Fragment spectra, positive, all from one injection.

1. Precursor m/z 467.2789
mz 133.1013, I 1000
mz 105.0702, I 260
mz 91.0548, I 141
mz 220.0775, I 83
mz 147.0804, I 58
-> Best ion formula, uncertain: C29H39O5+. Retention 6.3 min.
Peak assignments: 147.0804: C10H11O+; 133.1013: C10H13+; 105.0702: C8H9+; 91.0548: C7H7+

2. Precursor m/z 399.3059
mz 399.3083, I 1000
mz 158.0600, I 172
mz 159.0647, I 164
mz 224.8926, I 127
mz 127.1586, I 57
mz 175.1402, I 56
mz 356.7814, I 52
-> No confident match or formula. Retention 6.3 min.

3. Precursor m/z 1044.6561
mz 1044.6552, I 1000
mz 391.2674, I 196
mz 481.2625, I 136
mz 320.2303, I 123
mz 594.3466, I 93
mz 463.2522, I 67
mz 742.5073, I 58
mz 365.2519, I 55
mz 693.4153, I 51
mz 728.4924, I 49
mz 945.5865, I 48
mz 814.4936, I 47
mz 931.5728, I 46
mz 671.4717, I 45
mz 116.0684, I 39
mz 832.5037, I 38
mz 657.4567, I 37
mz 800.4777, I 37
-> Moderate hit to Surfactin B, CC(C)CCCCCCCCC1CC(=O)NC(CCC(=O)O)C(=O)NC(CC(C)C)C(=O)NC(CC(C)C)C(=O)NC(C(C)C)C(=O)NC(CC(=O)O)C(=O)NC(CC(C)C)C(=O)NC(CC(C)C)C(=O)O1; C52H91N7O13 as [M+Na]+. The formula is firmer than the structure. The spectrum does not place double bonds or branches. Compound class: Organic acids and derivatives > Peptidomimetics. Retention 6.4 min.

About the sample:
Sample origin: Bacillus subtilis
MS platform: Q Exactive HF
Preparation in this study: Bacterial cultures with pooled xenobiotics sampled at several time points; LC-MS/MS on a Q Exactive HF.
Method: Q Exactive HF
Time: time point 2
Study: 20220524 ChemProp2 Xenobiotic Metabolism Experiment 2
